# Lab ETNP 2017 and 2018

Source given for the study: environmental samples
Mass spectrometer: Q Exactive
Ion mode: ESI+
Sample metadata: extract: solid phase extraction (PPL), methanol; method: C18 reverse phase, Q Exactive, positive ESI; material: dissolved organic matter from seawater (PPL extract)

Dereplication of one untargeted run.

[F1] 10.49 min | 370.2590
81.0701/3;93.0701/2;95.0854/5 "C7H11+";105.0699/3;107.0857/4;109.0649/2;109.1012/4 "C8H13+";111.0804/2;121.1011/19 "C9H13+";123.0805/13 "C8H11O+";127.1117/43 "C8H15O+";135.1169/24 "C10H15+";137.0963/7 "C9H13O+";139.0753/6 "C8H11O2+";139.1117/8 "C9H15O+";145.1015/2;149.0961/3;151.0756/1;153.1277/8 "C10H17O+";163.1119/34 "C11H15O+";167.0707/8 "C9H11O3+";167.1067/18 "C10H15O2+";181.1223/87 "C11H17O2+ (C9H19NO3 lost)";191.1067/11 "C12H15O2+ (C8H21NO3 lost)";209.1173/100 "C12H17O3+ (C8H19NO2 lost)";227.1279/92 "C12H19O4+ (C8H17NO lost)";352.2350/2;353.2325/1
Ion formula C20H36NO5+; adduct and structure open.

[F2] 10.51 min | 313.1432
81.0700/1;91.0543/100 "C7H7+";95.0855/1;119.0855/1;133.1013/1;149.0234/47 "C8H5O3+ (C11H16O lost)";197.1326/1;221.1329/1;239.1438/1;253.1584/2;281.1523/2;281.1893/1;313.1418/1 "C19H21O4+ precursor"
Ion formula C19H21O4+; adduct and structure open.

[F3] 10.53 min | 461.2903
81.0702/49 "C6H9+";93.0700/33 "C7H9+";95.0854/31 "C7H11+";105.0701/24 "C8H9+";107.0855/37 "C8H11+";109.0647/31 "C7H9O+";109.1013/37 "C8H13+";113.0959/23 "C7H13O+";119.0854/51 "C9H11+";121.1009/38 "C9H13+";123.0805/24 "C8H11O+";133.1009/43 "C10H13+";145.1015/33 "C11H13+";147.1169/29 "C11H15+";157.1015/27 "C12H13+";159.0807/23 "C11H11O+";159.1166/34 "C12H15+";161.0962/25 "C11H13O+";163.1118/23 "C11H15O+";171.1165/34 "C13H15+";173.0962/24 "C12H13O+";173.1326/24 "C13H17+";175.1117/30 "C12H15O+";187.1120/23 "C13H15O+";199.1113/42 "C14H15O+";204.1150/37 "C13H16O2+•";351.2322/67 "C24H31O2+ (C3H10O4 lost)";369.2430/100 "C24H33O3+ (C3H8O3 lost)"
Ion formula C27H41O6+; adduct and structure open.

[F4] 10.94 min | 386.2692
81.0701/28 "C6H9+";83.0856/18 "C6H11+";84.0445/36 "C4H6NO+";93.0699/9 "C7H9+";95.0855/24 "C7H11+";97.1012/15 "C7H13+";98.0601/25 "C5H8NO+";109.1013/15 "C8H13+";116.0707/53 "C5H10NO2+";121.0648/11 "C8H9O+";121.1012/11 "C9H13+";138.1277/25 "C9H16N+";144.0656/100 "C6H10NO3+";147.1168/9 "C11H15+";158.0813/26 "C7H12NO3+";176.0919/68;177.1276/14 "C12H17O+";196.1698/9 "C12H22NO+ (C12H14O2 lost)";207.1015/21 "C12H15O3+ (C12H21N lost)";208.1699/18 "C13H22NO+ (C11H14O2 lost)";213.0896/17;305.2108/14 "C19H29O3+ (C5H7N lost)";319.2987/19;336.3255/20;337.2379/25;368.2592/47 "C24H34NO2+ (H2O lost)";368.3531/14;386.2695/24 "C24H36NO3+ precursor"
Ion formula C24H36NO3+; adduct and structure open.

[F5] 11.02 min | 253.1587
81.0701/7 "C6H9+ (C12H12O lost)";95.0487/5 "C6H7O+ (C12H14 lost)";95.0859/6 "C7H11+ (C11H10O lost)";105.0704/4;107.0855/7 "C8H11+ (C10H10O lost)";109.0647/5 "C7H9O+ (C11H12 lost)";156.0936/7;167.0849/4 "C13H11+ (C5H10O lost)";169.1016/9 "C13H13+ (C5H8O lost)";170.1091/9;171.1171/21 "C13H15+ (C5H6O lost)";179.0852/8 "C14H11+ (C4H10O lost)";183.1165/19 "C14H15+ (C4H6O lost)";194.0560/5;194.1097/16 "C15H14+•";195.1173/16 "C15H15+ (C3H6O lost)";197.1317/6 "C15H17+ (C3H4O lost)";205.1005/12 "C16H13+ (C2H8O lost)";207.1175/6 "C16H15+ (C2H6O lost)";209.1327/40 "C16H17+ (C2H4O lost)";210.1404/5;211.1477/27 "C16H19+ (C2H2O lost)";220.1248/100 "C17H16+•";235.1480/51 "C18H19+ (H2O lost)";253.1601/47 "C18H21O+ precursor"
Ion formula C18H21O+; adduct and structure open.

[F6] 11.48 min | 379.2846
81.0701/14 "C6H9+";85.0647/7 "C5H9O+";93.0701/13 "C7H9+";95.0856/16 "C7H11+";97.0648/8 "C6H9O+";107.0857/14 "C8H11+";109.0647/6 "C7H9O+";109.1014/10 "C8H13+";111.0439/15 "C6H7O2+";119.0854/8 "C9H11+";121.1013/11 "C9H13+";135.0805/7 "C9H11O+";135.1169/18 "C10H15+";137.0597/10 "C8H9O2+";145.1011/9 "C11H13+";153.1275/7 "C10H17O+";163.1116/7 "C11H15O+";165.1275/8 "C11H17O+";177.1274/7 "C12H17O+";181.1221/8 "C11H17O2+ (C12H22O2 lost)";221.1903/9 "C15H25O+ (C8H14O3 lost)";263.1997/6 "C17H27O2+ (C6H12O2 lost)";305.2472/94 "C20H33O2+ (C3H6O2 lost)";319.2625/25 "C21H35O2+ (C2H4O2 lost)";347.2583/100 "C22H35O3+ (CH4O lost)";351.2892/27 "C22H39O3+ (CO lost)";361.2742/14 "C23H37O3+ (H2O lost)";379.2848/49 "C23H39O4+ precursor"
Ion formula C23H39O4+; adduct and structure open.

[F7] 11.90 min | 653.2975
83.9161/5;112.0685/7;357.0709/6;465.2290/35;480.2550/9 "C32H34NO3+ (C5H7N3O4 lost)";503.2424/39;535.2708/51;561.2440/8;579.2633/97 "C36H37NO6+•";593.2734/8;594.2807/12;621.2690/10 "C36H37N4O6+ (CH4O lost)";653.2985/100 "C37H41N4O7+ precursor"
Ion C37H41N4O7+, likely [M+H]+ of C37H40N4O7; structure open. Class: Tetrapyrroles and derivatives.
Ranked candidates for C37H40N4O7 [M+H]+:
C=Cc1c(C)c2cc3nc(c4c5nc(cc6[nH]c(cc1[nH]2)c(C)c6CC)C(C)=C5C(=O)OC4(OC)C(=O)OC)C(CCC(=O)OC)C3C: 30%
C=Cc1c2[nH]c(c1C)C=C1N=C(C(=C(O)C(=O)OC)C3=NC(=CC4=NC(=C2)C(C)=C4CC)C(C)=C3C(=O)OC)C(CCC(=O)OC)C1C: 24%
CCC1=C(C=O)c2cc3[nH]c(cc4nc(c5c6[nH]c(cc1n2)c(C)c6C(=O)C5(OC)C(=O)OC)C(CCC(=O)OC)C4C)c(C)c3CC (in silico): 3%
something else: 43%
